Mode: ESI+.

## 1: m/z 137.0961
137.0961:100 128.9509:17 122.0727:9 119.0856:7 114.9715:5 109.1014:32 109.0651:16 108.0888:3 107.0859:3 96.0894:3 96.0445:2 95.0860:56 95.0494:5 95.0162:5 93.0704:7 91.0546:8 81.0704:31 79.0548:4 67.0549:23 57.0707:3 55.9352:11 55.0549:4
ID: Fragment formulas: 109.1014 C8H13+, 95.0860 C7H11+, 81.0704 C6H9+. Ion formula C9H13O+; adduct and structure open. Retention time: 123 s.

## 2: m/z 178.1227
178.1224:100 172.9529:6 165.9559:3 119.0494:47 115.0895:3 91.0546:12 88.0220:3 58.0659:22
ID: Main product ions: 119.0494 C8H7O+, 58.0659 C3H8N+. Ion formula C11H16NO+; adduct and structure open. Retention time: 109 s.
Chance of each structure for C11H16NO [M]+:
- (3-formylphenyl)methyl-trimethylazanium, C[N+](C)(C)Cc1cccc(C=O)c1 0.18
- (2-formylphenyl)methyl-trimethylazanium, C[N+](C)(C)Cc1ccccc1C=O 0.18
- trimethyl(phenacyl)azanium, C[N+](C)(C)CC(=O)c1ccccc1 0.16
- (4-formylphenyl)methyl-trimethylazanium, C[N+](C)(C)Cc1ccc(C=O)cc1 0.04
- none of these 0.44

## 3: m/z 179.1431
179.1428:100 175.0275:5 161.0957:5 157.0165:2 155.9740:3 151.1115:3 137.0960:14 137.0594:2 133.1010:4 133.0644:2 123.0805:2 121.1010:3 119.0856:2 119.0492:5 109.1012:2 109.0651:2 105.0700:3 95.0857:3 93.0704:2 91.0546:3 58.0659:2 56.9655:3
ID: Main product ions: 151.1115 C10H15O+, 137.0960 C9H13O+, 133.1010 C10H13+, 105.0700 C8H9+, 95.0857 C7H11+, 91.0546 C7H7+. Ion formula C12H19O+; adduct and structure open. Retention time: 119 s.
Chance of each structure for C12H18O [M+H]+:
- 1,4a-dimethyl-3,4,5,6,7,8-hexahydronaphthalen-2-one, CC1=C2CCCCC2(C)CCC1=O 0.06
- 1,8-dimethyl-4,4a,5,6,7,8-hexahydro-3H-naphthalen-2-one, CC1=C2C(C)CCCC2CCC1=O 0.05
- 4a,8-Dimethyl-4,4a,5,6,7,8-hexahydro-3H-, CC1CCCC2(C)CCC(=O)C=C12 0.04
- CC1CCCC2(C)CC(O)=CC=C12 (in silico) 0.04
- none of these 0.81

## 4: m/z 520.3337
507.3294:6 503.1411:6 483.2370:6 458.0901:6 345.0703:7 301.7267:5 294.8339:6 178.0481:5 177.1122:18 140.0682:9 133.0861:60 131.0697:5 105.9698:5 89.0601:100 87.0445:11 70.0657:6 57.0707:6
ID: Peaks explained: 177.1122 C8H17O4+, 133.0861 C6H13O3+, 131.0697 C6H11O3+, 89.0601 C4H9O2+, 87.0445 C4H7O2+, 57.0707 C4H9+. C22H46O12, seen as [M+NH4]+; assigned to undecaethylene glycol, OCCOCCOCCOCCOCCOCCOCCOCCOCCOCCOCCO. Retention time: 116 s.
Chance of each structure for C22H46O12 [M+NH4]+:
- undecaethylene glycol, OCCOCCOCCOCCOCCOCCOCCOCCOCCOCCOCCO 0.92
- none of these 0.08

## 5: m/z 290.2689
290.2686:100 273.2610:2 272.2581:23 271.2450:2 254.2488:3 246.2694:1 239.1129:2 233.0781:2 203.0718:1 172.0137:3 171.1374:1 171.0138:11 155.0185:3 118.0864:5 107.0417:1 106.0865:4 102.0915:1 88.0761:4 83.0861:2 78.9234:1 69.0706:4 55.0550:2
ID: Fragment formulas: 272.2581 C16H34NO2+, 118.0864 C5H12NO2+, 106.0865 C4H12NO2+. Likely formula C16H35NO3 ([M+H]+, ion C16H36NO3+). Class: Organonitrogen compounds. Retention time: 123 s.
Chance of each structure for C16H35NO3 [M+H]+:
- 1-[bis(2-hydroxyethyl)amino]dodecan-2-ol, CCCCCCCCCCC(O)CN(CCO)CCO 0.14
- none of these 0.86

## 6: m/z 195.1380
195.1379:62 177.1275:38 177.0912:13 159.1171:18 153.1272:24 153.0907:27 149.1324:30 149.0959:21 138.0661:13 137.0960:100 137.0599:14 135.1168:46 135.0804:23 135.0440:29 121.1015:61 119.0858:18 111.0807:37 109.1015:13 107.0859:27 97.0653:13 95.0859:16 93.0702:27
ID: Ion formula C12H19O2+; adduct and structure open. Retention time: 125 s.

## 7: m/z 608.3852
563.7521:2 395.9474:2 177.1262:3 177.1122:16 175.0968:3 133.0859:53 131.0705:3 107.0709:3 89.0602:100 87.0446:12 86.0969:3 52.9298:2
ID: Main product ions: 133.0859 C6H13O3+, 89.0602 C4H9O2+. C26H54O14, seen as [M+NH4]+; assigned to HO-PEG13-OH, OCCOCCOCCOCCOCCOCCOCCOCCOCCOCCOCCOCCOCCO. Class: Organooxygen compounds. Retention time: 121 s.
Chance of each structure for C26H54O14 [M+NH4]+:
- HO-PEG13-OH, OCCOCCOCCOCCOCCOCCOCCOCCOCCOCCOCCOCCOCCO 0.97
- none of these 0.03

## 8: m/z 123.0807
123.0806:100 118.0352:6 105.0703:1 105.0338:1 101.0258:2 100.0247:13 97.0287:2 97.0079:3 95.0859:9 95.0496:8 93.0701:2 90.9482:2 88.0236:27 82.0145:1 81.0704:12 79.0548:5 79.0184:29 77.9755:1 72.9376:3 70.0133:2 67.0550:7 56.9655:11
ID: Peaks explained: 95.0859 C7H11+, 95.0496 C6H7O+, 81.0704 C6H9+, 79.0184 C5H3O+. Likely formula C8H10O ([M+H]+, ion C8H11O+). Retention time: 114 s.

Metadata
Organism listed for the study: Rattus norvegicus
MS platform: Q Exactive
Method: wash method
Study: ONR Primary - Stool and Plasma
